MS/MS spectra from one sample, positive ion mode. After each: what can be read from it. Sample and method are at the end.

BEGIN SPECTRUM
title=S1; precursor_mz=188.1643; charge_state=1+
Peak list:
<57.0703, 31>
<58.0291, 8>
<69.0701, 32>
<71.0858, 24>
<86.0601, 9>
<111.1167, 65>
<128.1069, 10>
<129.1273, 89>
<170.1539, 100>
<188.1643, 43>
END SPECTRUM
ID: Likely formula C10H21NO2 ([M+H]+, ion C10H22NO2+). Confidence 0.85. RT = 132 s.
Peak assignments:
  57.0703: C4H9+
  58.0291: C2H4NO+
  69.0701: C5H9+
  71.0858: C5H11+
  86.0601: C4H8NO+
  111.1167: C8H15+ (C2H7NO2 lost)
  128.1069: C7H14NO+ (C3H8O lost)
  129.1273: C8H17O+ (C2H5NO lost)
  170.1539: C10H20NO+ (H2O lost)
  188.1643: precursor

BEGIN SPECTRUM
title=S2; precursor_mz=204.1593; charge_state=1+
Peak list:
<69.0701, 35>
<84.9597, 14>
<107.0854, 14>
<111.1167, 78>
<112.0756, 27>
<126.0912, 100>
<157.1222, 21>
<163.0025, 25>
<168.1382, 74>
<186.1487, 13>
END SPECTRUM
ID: Ion formula C10H22NO3+; adduct and structure open. Confidence 0.93. RT = 135 s.
Peak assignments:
  69.0701: C5H9+
  107.0854: C8H11+ (C2H11NO3 lost)
  111.1167: C8H15+ (C2H7NO3 lost)
  112.0756: C6H10NO+ (C4H12O2 lost)
  126.0912: C7H12NO+ (C3H10O2 lost)
  157.1222: C9H17O2+ (CH5NO lost)
  168.1382: C10H18NO+ (2 H2O lost)
  186.1487: C10H20NO2+ (H2O lost)

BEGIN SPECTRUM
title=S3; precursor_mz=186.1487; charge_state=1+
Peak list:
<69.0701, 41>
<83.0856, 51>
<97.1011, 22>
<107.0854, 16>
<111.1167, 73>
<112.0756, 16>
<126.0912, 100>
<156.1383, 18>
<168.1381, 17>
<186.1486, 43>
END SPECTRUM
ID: Ion formula C10H20NO2+; adduct and structure open. Confidence 1.00. RT = 136 s.
Peak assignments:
  69.0701: C5H9+
  83.0856: C6H11+
  97.1011: C7H13+ (C3H7NO2 lost)
  107.0854: C8H11+ (C2H9NO2 lost)
  111.1167: C8H15+ (C2H5NO2 lost)
  112.0756: C6H10NO+ (C4H10O lost)
  126.0912: C7H12NO+ (C3H8O lost)
  156.1383: C9H18NO+ (CH2O lost)
  168.1381: C10H18NO+ (H2O lost)
  186.1486: precursor

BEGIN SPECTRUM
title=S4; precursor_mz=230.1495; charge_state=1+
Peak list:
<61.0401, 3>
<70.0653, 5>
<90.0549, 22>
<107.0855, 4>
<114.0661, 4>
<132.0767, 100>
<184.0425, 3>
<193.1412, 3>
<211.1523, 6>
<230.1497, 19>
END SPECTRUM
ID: Likely formula C10H19N3O3 ([M+H]+, ion C10H20N3O3+). Confidence 0.95. RT = 137 s.
Peak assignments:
  70.0653: C4H8N+
  90.0549: C3H8NO2+
  132.0767: C4H10N3O2+ (C6H10O lost)
  230.1497: precursor

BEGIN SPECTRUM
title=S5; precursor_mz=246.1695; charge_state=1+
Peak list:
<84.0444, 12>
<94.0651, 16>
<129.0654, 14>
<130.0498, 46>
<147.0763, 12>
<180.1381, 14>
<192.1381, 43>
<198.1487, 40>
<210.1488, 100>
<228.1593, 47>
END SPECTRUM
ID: Ion formula C12H24NO4+; adduct and structure open. Confidence 0.99. RT = 137 s.
Peak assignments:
  84.0444: C4H6NO+
  94.0651: C6H8N+
  130.0498: C5H8NO3+
  180.1381: C11H18NO+ (CH6O3 lost)
  192.1381: C12H18NO+ (3 H2O lost)
  198.1487: C11H20NO2+ (CH4O2 lost)
  210.1488: C12H20NO2+ (2 H2O lost)
  228.1593: C12H22NO3+ (H2O lost)

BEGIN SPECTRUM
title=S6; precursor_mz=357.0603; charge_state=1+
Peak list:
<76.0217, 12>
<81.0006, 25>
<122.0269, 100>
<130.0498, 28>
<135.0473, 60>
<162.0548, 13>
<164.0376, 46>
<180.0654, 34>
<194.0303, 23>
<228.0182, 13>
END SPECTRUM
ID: Likely formula C11H20N2O5S3 ([M+H]+, ion C11H21N2O5S3+). Class: Carboxylic acids and derivatives. Confidence 0.95. RT = 139 s.
Peak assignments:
  76.0217: C2H6NS+
  81.0006: CH5O2S+
  122.0269: C3H8NO2S+
  130.0498: C5H8NO3+
  135.0473: C5H11O2S+
  162.0548: C9H8NO2+
  164.0376: C5H10NO3S+
  180.0654: C9H10NO3+
  194.0303: C6H12NO2S2+
  228.0182: C6H14NO2S3+
Possible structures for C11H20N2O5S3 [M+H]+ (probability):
  CC(=O)NC(CSC(=S)NCCCCS(C)(=O)=O)C(=O)O (in silico), p=0.16
  not listed, p=0.84

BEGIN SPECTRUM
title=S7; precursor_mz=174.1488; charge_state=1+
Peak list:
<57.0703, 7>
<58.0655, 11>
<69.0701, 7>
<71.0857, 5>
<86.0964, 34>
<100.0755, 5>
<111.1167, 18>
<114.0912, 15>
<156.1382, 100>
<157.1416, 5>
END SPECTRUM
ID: Likely formula C9H19NO2 ([M+H]+, ion C9H20NO2+). Confidence 0.86. RT = 139 s.
Peak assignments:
  57.0703: C4H9+
  58.0655: C3H8N+
  69.0701: C5H9+
  71.0857: C5H11+
  86.0964: C5H12N+ (C4H8O2 lost)
  100.0755: C5H10NO+ (C4H10O lost)
  111.1167: C8H15+ (CH5NO2 lost)
  114.0912: C6H12NO+ (C3H8O lost)
  156.1382: C9H18NO+ (H2O lost)

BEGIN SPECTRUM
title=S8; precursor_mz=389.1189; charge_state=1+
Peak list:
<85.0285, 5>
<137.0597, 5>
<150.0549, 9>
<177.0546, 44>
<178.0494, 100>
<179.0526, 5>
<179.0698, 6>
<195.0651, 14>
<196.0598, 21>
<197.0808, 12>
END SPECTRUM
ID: Likely formula C15H17NO10 ([M+NH4]+, ion C15H21N2O10+). Class: Organooxygen compounds. Confidence 0.97. RT = 141 s.
Peak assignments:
  85.0285: C4H5O2+
  137.0597: C8H9O2+
  150.0549: C8H8NO2+
  177.0546: C10H9O3+
  178.0494: C9H8NO3+
  179.0698: C10H11O3+
  195.0651: C10H11O4+
  196.0598: C9H10NO4+
  197.0808: C10H13O4+
Possible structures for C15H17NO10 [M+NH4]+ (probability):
  COc1ccc2c(c1)OC(OC1OC(C(=O)O)C(O)C(O)C1O)C(=O)N2, p=0.50
  Cc1ccc2c(c1)OC(OC1OC(C(=O)O)C(O)C(O)C1O)C(=O)N2O (in silico), p=0.03
  not listed, p=0.47

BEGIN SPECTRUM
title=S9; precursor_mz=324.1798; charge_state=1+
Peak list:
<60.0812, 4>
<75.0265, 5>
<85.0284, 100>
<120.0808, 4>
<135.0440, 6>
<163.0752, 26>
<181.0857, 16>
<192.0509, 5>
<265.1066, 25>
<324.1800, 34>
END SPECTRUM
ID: Ion formula C17H26NO5+; adduct and structure open. Confidence 0.94. RT = 141 s.
Peak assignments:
  60.0812: C3H10N+
  85.0284: C4H5O2+
  120.0808: C8H10N+
  135.0440: C8H7O2+
  163.0752: C10H11O2+
  181.0857: C10H13O3+
  265.1066: C14H17O5+ (C3H9N lost)
  324.1800: precursor

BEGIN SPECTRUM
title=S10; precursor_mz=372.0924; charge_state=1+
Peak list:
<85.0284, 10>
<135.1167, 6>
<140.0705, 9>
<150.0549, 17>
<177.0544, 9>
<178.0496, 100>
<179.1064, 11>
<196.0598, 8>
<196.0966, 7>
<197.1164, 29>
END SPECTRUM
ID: Ion formula C15H18NO10+; adduct and structure open. Confidence 0.99. RT = 141 s.
Peak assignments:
  85.0284: C4H5O2+
  135.1167: C10H15+
  140.0705: C7H10NO2+
  150.0549: C8H8NO2+
  177.0544: C10H9O3+
  178.0496: C9H8NO3+
  179.1064: C11H15O2+
  196.0598: C9H10NO4+
  196.0966: C10H14NO3+

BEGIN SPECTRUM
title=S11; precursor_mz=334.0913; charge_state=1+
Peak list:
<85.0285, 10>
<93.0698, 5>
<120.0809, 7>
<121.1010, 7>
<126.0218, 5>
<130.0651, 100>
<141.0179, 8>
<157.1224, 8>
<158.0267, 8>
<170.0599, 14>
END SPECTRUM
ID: Ion formula C16H16NO7+; adduct and structure open. Confidence 0.93. RT = 143 s.
Peak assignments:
  85.0285: C4H5O2+
  93.0698: C7H9+
  120.0809: C8H10N+
  130.0651: C9H8N+
  141.0179: C6H5O4+
  170.0599: C11H8NO+

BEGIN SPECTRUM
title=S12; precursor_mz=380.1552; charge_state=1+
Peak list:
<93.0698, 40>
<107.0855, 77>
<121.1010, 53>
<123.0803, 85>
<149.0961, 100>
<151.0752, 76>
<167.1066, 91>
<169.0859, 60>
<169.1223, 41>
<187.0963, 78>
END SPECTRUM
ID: Ion formula C15H26NO10+; adduct and structure open. Confidence 0.93. RT = 145 s.
Peak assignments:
  93.0698: C7H9+
  107.0855: C8H11+
  121.1010: C9H13+
  123.0803: C8H11O+
  149.0961: C10H13O+
  151.0752: C9H11O2+
  167.1066: C10H15O2+
  169.0859: C9H13O3+
  169.1223: C10H17O2+
  187.0963: C9H15O4+

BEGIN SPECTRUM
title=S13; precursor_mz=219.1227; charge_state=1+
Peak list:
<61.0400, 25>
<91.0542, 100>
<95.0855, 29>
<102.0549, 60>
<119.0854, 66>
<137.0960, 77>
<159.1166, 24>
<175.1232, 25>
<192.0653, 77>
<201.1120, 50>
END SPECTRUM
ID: Likely formula C10H18O5 ([M+H]+, ion C10H19O5+). Class: Hydroxy acids and derivatives. Confidence 0.96. RT = 146 s.
Peak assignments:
  91.0542: C7H7+
  95.0855: C7H11+
  119.0854: C9H11+
  137.0960: C9H13O+ (CH6O4 lost)
  201.1120: C10H17O4+ (H2O lost)

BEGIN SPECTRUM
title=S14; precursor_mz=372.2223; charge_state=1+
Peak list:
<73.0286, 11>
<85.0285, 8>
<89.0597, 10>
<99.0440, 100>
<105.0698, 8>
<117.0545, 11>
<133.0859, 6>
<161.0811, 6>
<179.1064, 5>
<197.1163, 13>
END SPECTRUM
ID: Likely formula C15H30O9 ([M+NH4]+, ion C15H34NO9+). Confidence 0.93. RT = 148 s.
Peak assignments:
  73.0286: C3H5O2+
  85.0285: C4H5O2+
  89.0597: C4H9O2+
  99.0440: C5H7O2+
  105.0698: C8H9+
  117.0545: C5H9O3+
  133.0859: C6H13O3+
  161.0811: C7H13O4+
  179.1064: C11H15O2+
  197.1163: C11H17O3+
Possible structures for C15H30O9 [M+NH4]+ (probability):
  O=C(O)CCOCCOCCOCCOCCOCCOCCO, p=0.30
  O=C(CCOCCOCCOCCO)OCCOCCOCCO (in silico), p=0.08
  not listed, p=0.62

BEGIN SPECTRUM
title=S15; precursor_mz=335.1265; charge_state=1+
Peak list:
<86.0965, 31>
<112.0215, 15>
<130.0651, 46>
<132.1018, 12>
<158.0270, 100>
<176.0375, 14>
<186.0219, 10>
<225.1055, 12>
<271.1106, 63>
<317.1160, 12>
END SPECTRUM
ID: Likely formula C13H22N2O6S ([M+H]+, ion C13H23N2O6S+). Class: Carboxylic acids and derivatives. Confidence 0.95. RT = 148 s.
Peak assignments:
  86.0965: C5H12N+
  112.0215: C5H6NS+
  130.0651: C9H8N+
  132.1018: C6H14NO2+
  158.0270: C6H8NO2S+
  176.0375: C6H10NO3S+
  186.0219: C7H8NO3S+
  225.1055: C11H17N2OS+
  271.1106: C12H19N2O3S+ (CH2O2 + H2O lost)
  317.1160: C13H21N2O5S+ (H2O lost)

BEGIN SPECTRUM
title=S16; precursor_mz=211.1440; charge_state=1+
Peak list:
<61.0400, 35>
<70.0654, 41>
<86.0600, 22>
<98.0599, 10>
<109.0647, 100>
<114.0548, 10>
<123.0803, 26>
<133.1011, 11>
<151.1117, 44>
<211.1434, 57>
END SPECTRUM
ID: Ion formula C11H19N2O2+; adduct and structure open. Confidence 0.95. RT = 154 s.
Peak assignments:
  70.0654: C4H8N+
  86.0600: C4H8NO+
  98.0599: C5H8NO+
  109.0647: C7H9O+
  114.0548: C5H8NO2+ (C6H11N lost)
  123.0803: C8H11O+ (C3H8N2O lost)
  133.1011: C10H13+ (CH6N2O2 lost)
  151.1117: C10H15O+ (CH4N2O lost)
  211.1434: precursor

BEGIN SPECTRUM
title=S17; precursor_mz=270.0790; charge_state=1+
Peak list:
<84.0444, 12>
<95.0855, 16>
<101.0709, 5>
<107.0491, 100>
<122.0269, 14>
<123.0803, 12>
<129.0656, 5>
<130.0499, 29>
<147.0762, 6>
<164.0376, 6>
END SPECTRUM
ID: Likely formula C12H15NO4S ([M+H]+, ion C12H16NO4S+). Confidence 0.98. RT = 155 s.
Peak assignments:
  84.0444: C4H6NO+
  95.0855: C7H11+
  107.0491: C7H7O+
  122.0269: C3H8NO2S+
  123.0803: C8H11O+
  130.0499: C5H8NO3+
  164.0376: C5H10NO3S+

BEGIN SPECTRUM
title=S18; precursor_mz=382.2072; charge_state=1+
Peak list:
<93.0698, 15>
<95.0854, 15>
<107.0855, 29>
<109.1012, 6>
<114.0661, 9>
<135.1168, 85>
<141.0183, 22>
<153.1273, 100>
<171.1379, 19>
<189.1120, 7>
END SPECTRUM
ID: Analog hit: 2-(hydroxymethyl)-6-(6-hydroxy-6-methyl-3-propan-2-ylcyclohex-3-en-1-yl)oxyoxane-3,4,5-triol | CC(C)C1=CCC(C)(O)C(OC2OC(CO)C(O)C(O)C2O)C1 | [M+NH4]+ | delta +31.9898 | +O2. (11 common, 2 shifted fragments) That gives C16H28O9 ([M+NH4]+). Treat the relationship as a lead only. RT = 155 s.
Peak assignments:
  93.0698: C7H9+
  95.0854: C7H11+
  107.0855: C8H11+
  109.1012: C8H13+
  135.1168: C10H15+
  153.1273: C10H17O+
  171.1379: C10H19O2+

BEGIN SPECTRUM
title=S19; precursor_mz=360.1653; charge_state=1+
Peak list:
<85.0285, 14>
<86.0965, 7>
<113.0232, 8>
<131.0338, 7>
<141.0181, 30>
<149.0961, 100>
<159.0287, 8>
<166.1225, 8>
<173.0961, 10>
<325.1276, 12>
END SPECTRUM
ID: Likely formula C16H22O8 ([M+NH4]+, ion C16H26NO8+). Class: Organooxygen compounds. Confidence 0.94. RT = 155 s.
Peak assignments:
  85.0285: C4H5O2+
  113.0232: C5H5O3+
  131.0338: C5H7O4+
  141.0181: C6H5O4+
  149.0961: C10H13O+
  159.0287: C6H7O5+
  166.1225: C10H16NO+
  173.0961: C12H13O+
  325.1276: C16H21O7+ (H2O + NH3 lost)

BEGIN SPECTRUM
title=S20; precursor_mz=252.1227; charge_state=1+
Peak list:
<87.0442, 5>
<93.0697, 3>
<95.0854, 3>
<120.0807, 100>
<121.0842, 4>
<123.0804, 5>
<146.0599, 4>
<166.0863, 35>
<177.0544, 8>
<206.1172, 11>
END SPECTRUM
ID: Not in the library, but it fragments like 3-hydroxypentanoyl phenylalanine (CCC(O)CC(=O)NC(Cc1ccccc1)C(=O)O) offset by -14.0157 = -CH2. (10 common, 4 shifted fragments) That gives C13H17NO4 ([M+H]+). Most simply one CH2 fewer (demethylated form or lower homolog), position undetermined. Treat the relationship as a lead only. RT = 156 s.
Peak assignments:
  87.0442: C4H7O2+
  120.0807: C8H10N+
  146.0599: C9H8NO+
  166.0863: C9H12NO2+ (C4H6O2 lost)
  206.1172: C12H16NO2+ (CH2O2 lost)

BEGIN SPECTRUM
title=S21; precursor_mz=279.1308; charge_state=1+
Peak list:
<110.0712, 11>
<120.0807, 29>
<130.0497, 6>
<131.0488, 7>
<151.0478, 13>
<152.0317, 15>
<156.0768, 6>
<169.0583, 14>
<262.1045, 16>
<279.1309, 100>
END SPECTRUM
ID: Likely formula C12H20N2O4 ([M+Na]+, ion C12H20N2NaO4+). Confidence 0.94. RT = 158 s.
Peak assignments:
  120.0807: C8H10N+
  130.0497: C5H8NO3+
  131.0488: C9H7O+
  151.0478: C5H8N2NaO2+
  152.0317: C5H7NNaO3+
  169.0583: C5H10N2NaO3+
  262.1045: C12H17NNaO4+ (NH3 lost)
  279.1309: precursor
Possible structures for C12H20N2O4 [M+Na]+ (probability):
  5-amino-2-(hept-2-enoylamino)-5-oxopentanoic acid, CCCCC=CC(=O)NC(CCC(N)=O)C(=O)O (in silico), p=0.12
  N(2)-[(2E)-3-methylhex-2-enoyl]-glutamine, CCCC(C)=CC(=O)NC(CCC(N)=O)C(=O)O, p=0.04
  not listed, p=0.84

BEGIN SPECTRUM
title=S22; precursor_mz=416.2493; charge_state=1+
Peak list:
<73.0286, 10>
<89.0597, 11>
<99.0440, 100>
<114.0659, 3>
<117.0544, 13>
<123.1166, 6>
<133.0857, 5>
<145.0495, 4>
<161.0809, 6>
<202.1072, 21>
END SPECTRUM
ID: Ion formula C17H38NO10+; adduct and structure open. Confidence 0.94. RT = 158 s.
Peak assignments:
  73.0286: C3H5O2+
  89.0597: C4H9O2+
  99.0440: C5H7O2+
  117.0544: C5H9O3+
  123.1166: C9H15+
  133.0857: C6H13O3+
  145.0495: C6H9O4+
  161.0809: C7H13O4+
  202.1072: C9H16NO4+

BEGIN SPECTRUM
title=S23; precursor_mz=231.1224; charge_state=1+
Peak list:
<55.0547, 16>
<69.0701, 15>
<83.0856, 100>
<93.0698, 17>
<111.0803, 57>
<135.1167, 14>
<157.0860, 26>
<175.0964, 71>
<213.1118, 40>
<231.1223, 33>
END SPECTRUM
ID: Likely formula C11H18O5 ([M+H]+, ion C11H19O5+). Confidence 0.86. RT = 159 s.
Peak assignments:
  55.0547: C4H7+
  69.0701: C5H9+
  83.0856: C6H11+
  93.0698: C7H9+
  111.0803: C7H11O+
  135.1167: C10H15+ (CH4O5 lost)
  157.0860: C8H13O3+ (C3H6O2 lost)
  175.0964: C8H15O4+ (C3H4O lost)
  213.1118: C11H17O4+ (H2O lost)
  231.1223: precursor
Possible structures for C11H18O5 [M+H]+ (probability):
  8-(oxiran-2-ylmethoxy)-8-oxooctanoic acid, O=C(O)CCCCCCC(=O)OCC1CO1, p=0.28
  not listed, p=0.72

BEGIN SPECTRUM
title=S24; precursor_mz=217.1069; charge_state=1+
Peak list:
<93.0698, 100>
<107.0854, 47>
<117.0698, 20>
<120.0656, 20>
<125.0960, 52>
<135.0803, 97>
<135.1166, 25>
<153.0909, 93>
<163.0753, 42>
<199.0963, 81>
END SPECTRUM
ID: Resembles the [M+H]+ spectrum of Alyxialactone (CC1C(O)CC2C(CO)C(=O)OCC12, m/z 201.1121); the precursor differs by +O. 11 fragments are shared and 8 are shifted. Ion C10H17O5+, neutral C10H16O5. Treat the relationship as a lead only. RT = 161 s.
Peak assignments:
  93.0698: C7H9+
  107.0854: C8H11+
  117.0698: C9H9+
  125.0960: C8H13O+ (C2H4O4 lost)
  135.0803: C9H11O+ (CH6O4 lost)
  153.0909: C9H13O2+ (CH2O2 + H2O lost)
  163.0753: C10H11O2+ (3 H2O lost)
  199.0963: C10H15O4+ (H2O lost)

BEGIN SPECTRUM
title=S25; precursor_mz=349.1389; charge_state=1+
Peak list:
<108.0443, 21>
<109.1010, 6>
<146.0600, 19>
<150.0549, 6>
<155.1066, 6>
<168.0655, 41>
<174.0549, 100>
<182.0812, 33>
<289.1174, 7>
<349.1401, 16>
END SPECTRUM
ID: Ion formula C17H21N2O6+; adduct and structure open. Confidence 0.93. RT = 162 s.
Peak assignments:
  108.0443: C6H6NO+
  109.1010: C8H13+
  146.0600: C9H8NO+
  150.0549: C8H8NO2+
  155.1066: C9H15O2+
  168.0655: C8H10NO3+
  174.0549: C10H8NO2+
  182.0812: C9H12NO3+
  289.1174: C15H17N2O4+ (C2H4O2 lost)
  349.1401: precursor

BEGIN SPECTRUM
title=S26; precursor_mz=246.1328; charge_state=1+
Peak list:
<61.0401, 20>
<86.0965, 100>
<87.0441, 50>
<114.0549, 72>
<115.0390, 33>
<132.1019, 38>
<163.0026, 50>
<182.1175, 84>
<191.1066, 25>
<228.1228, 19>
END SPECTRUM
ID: Likely formula C11H19NO5 ([M+H]+, ion C11H20NO5+). Confidence 1.00. RT = 162 s.
Peak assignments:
  86.0965: C5H12N+
  87.0441: C4H7O2+
  114.0549: C5H8NO2+
  115.0390: C5H7O3+
  132.1019: C6H14NO2+
  182.1175: C10H16NO2+ (CH2O2 + H2O lost)
  228.1228: C11H18NO4+ (H2O lost)
Possible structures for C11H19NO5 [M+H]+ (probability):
  2-(4-carboxybutanoylamino)-3-methylpentanoic acid, CCC(C)C(NC(=O)CCCC(=O)O)C(=O)O, p=0.16
  not listed, p=0.84

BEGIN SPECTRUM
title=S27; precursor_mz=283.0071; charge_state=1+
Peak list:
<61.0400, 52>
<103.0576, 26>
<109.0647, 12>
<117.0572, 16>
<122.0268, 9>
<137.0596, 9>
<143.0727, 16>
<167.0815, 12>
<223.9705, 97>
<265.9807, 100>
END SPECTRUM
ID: Likely formula C11H11BrN2O2 ([M+H]+, ion C11H12BrN2O2+). Confidence 0.92. RT = 163 s.
Peak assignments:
  109.0647: C7H9O+
  117.0572: C8H7N+•
  137.0596: C8H9O2+
  143.0727: C10H9N+•
  167.0815: C8H11N2O2+
  223.9705: C9H7BrNO+ (C2H5NO lost)
  265.9807: C11H9BrNO2+ (NH3 lost)
Possible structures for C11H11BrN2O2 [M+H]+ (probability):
  5-Bromo-tryptophan, NC(Cc1c[nH]c2ccc(Br)cc12)C(=O)O, p=0.21
  2-amino-3-(6-bromo-1H-indol-3-yl)propanoic acid, NC(Cc1c[nH]c2cc(Br)ccc12)C(=O)O, p=0.18
  not listed, p=0.61

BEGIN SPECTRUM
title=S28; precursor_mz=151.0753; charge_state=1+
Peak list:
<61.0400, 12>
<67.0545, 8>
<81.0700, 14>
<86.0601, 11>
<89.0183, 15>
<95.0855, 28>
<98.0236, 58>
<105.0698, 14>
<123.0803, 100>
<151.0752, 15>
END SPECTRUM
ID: Ion formula C9H11O2+; adduct and structure open. Possibly formed in the source. Confidence 0.99. RT = 166 s.
Peak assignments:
  67.0545: C5H7+ (C4H4O2 lost)
  81.0700: C6H9+ (C3H2O2 lost)
  95.0855: C7H11+ (C2O2 lost)
  105.0698: C8H9+ (CH2O2 lost)
  123.0803: C8H11O+ (CO lost)
  151.0752: precursor

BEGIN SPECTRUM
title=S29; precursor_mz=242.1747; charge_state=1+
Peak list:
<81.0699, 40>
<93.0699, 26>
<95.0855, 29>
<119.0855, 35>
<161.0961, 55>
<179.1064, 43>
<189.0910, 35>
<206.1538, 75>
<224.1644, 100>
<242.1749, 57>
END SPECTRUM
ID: Ion formula C13H24NO3+; adduct and structure open. Confidence 0.97. RT = 168 s.
Peak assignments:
  81.0699: C6H9+
  93.0699: C7H9+
  95.0855: C7H11+
  119.0855: C9H11+
  161.0961: C11H13O+ (C2H11NO2 lost)
  179.1064: C11H15O2+ (C2H9NO lost)
  206.1538: C13H20NO+ (2 H2O lost)
  224.1644: C13H22NO2+ (H2O lost)
  242.1749: precursor

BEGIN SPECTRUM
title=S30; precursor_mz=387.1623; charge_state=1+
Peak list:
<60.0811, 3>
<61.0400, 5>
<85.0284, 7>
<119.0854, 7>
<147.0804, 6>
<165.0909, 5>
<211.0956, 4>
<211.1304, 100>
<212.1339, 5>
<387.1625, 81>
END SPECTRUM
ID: Likely formula C16H28O9 ([M+Na]+, ion C16H28NaO9+). Confidence 0.98. RT = 169 s.
Peak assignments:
  85.0284: C4H5O2+
  119.0854: C9H11+
  147.0804: C10H11O+
  165.0909: C10H13O2+
  211.0956: C11H15O4+
  211.1304: C10H20NaO3+
  387.1625: precursor

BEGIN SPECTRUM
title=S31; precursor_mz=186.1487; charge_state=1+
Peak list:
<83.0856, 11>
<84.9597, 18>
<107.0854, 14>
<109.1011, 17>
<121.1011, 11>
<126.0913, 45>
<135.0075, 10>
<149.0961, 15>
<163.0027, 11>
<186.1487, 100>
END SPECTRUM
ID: Ion formula C10H20NO2+; adduct and structure open. Confidence 0.95. RT = 169 s.
Peak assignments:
  83.0856: C6H11+
  107.0854: C8H11+ (C2H9NO2 lost)
  109.1011: C8H13+ (C2H7NO2 lost)
  121.1011: C9H13+ (CH7NO2 lost)
  126.0913: C7H12NO+ (C3H8O lost)
  186.1487: precursor

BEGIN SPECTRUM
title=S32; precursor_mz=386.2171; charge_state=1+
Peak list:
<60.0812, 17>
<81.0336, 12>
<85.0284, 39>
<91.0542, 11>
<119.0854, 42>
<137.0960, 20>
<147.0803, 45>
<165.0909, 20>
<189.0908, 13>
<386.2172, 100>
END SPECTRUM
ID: Likely formula C19H31NO7 ([M+H]+, ion C19H32NO7+). Class: Fatty Acyls. Confidence 0.91. RT = 171 s.
Peak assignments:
  60.0812: C3H10N+
  81.0336: C5H5O+
  85.0284: C4H5O2+
  91.0542: C7H7+
  119.0854: C9H11+
  137.0960: C9H13O+
  147.0803: C10H11O+
  165.0909: C10H13O2+
  189.0908: C12H13O2+
  386.2172: precursor

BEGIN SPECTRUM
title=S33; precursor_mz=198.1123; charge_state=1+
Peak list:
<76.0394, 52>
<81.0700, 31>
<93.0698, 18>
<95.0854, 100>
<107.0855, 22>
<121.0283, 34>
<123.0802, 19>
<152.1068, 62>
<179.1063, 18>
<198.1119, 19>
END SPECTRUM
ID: Ion formula C10H16NO3+; adduct and structure open. Class: Carboxylic acids and derivatives. Confidence 1.00. RT = 172 s.
Peak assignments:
  76.0394: C2H6NO2+
  81.0700: C6H9+
  93.0698: C7H9+
  95.0854: C7H11+
  107.0855: C8H11+ (C2H5NO3 lost)
  121.0283: C7H5O2+ (C3H11NO lost)
  123.0802: C8H11O+ (C2H5NO2 lost)
  152.1068: C9H14NO+ (CH2O2 lost)
  198.1119: precursor
Possible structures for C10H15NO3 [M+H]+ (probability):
  Octadienoylglycine, CCCC=CCCC(=O)N=CC(=O)O, p=0.30
  not listed, p=0.70

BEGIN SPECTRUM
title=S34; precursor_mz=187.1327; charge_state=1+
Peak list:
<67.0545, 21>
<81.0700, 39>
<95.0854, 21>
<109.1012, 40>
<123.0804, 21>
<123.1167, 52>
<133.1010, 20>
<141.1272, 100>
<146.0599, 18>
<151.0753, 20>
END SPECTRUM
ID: Ion formula C10H19O3+; adduct and structure open. Confidence 1.00. RT = 174 s.
Peak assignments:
  67.0545: C5H7+
  81.0700: C6H9+
  95.0854: C7H11+ (C3H8O3 lost)
  109.1012: C8H13+ (C2H6O3 lost)
  123.0804: C8H11O+ (C2H8O2 lost)
  123.1167: C9H15+ (CH2O2 + H2O lost)
  133.1010: C10H13+ (3 H2O lost)
  141.1272: C9H17O+ (CH2O2 lost)

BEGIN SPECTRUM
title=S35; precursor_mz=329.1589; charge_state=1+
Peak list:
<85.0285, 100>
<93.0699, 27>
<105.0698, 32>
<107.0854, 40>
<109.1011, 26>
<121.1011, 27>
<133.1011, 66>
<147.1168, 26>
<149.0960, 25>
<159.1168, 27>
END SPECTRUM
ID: Ion formula C16H25O7+; adduct and structure open. Confidence 0.98. RT = 175 s.
Peak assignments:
  85.0285: C4H5O2+
  93.0699: C7H9+
  105.0698: C8H9+
  107.0854: C8H11+
  109.1011: C8H13+
  121.1011: C9H13+
  133.1011: C10H13+
  147.1168: C11H15+
  149.0960: C10H13O+
  159.1168: C12H15+

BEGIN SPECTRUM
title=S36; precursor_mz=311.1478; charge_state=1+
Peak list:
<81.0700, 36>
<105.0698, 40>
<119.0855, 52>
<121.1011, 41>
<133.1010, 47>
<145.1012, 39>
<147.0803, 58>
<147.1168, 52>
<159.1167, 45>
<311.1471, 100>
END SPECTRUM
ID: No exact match. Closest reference: Verrucarol, CC1=CC2OC3CC(O)C(C)(C2(CO)CC1)C31CO1 ([M+H]+ 267.1591), shifted by +43.9898 (+CO2). 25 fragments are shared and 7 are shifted. That gives C16H22O6 ([M+H]+). The link is tentative. RT = 176 s.
Peak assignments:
  81.0700: C6H9+
  105.0698: C8H9+
  119.0855: C9H11+
  121.1011: C9H13+
  133.1010: C10H13+
  145.1012: C11H13+
  147.0803: C10H11O+
  147.1168: C11H15+
  159.1167: C12H15+
  311.1471: precursor

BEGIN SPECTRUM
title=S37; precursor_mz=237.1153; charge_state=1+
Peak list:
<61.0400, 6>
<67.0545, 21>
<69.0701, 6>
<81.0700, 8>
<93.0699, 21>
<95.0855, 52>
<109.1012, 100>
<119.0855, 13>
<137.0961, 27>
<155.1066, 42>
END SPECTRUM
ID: Likely formula C10H20O4S ([M+H]+, ion C10H21O4S+). Class: Hydroxy acids and derivatives. Confidence 0.93. RT = 178 s.
Peak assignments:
  67.0545: C5H7+
  69.0701: C5H9+
  81.0700: C6H9+
  93.0699: C7H9+
  95.0855: C7H11+
  109.1012: C8H13+
  119.0855: C9H11+
  137.0961: C9H13O+
  155.1066: C9H15O2+ (CH6O2S lost)
Possible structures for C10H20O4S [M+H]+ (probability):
  C[S+]([O-])CCCCCCC(O)CC(=O)O (in silico), p=0.07
  C[S+]([O-])CCCCCC(O)CCC(=O)O (in silico), p=0.04
  not listed, p=0.89

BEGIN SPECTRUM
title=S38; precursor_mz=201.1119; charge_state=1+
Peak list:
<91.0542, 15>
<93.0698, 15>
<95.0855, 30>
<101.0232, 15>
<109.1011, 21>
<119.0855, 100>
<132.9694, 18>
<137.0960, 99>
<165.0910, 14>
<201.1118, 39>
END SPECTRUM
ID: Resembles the [M+H]+ spectrum of Azelaic acid (O=C(O)CCCCCCCC(=O)O, m/z 189.1121); the precursor differs by +C. (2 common, 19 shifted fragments) Formula C10H16O4, [M+H]+. The scaffold is a hypothesis. RT = 179 s.
Peak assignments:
  91.0542: C7H7+
  93.0698: C7H9+
  95.0855: C7H11+
  109.1011: C8H13+ (C2H4O4 lost)
  119.0855: C9H11+ (CH6O4 lost)
  137.0960: C9H13O+ (CH2O2 + H2O lost)
  165.0910: C10H13O2+ (2 H2O lost)
  201.1118: precursor

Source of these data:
Source: Homo sapiens
MS platform: Q Exactive
Study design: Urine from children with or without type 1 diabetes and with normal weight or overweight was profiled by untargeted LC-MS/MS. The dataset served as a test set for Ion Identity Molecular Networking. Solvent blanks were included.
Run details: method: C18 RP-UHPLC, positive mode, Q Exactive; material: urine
Study: IIN - Seed Urine Data
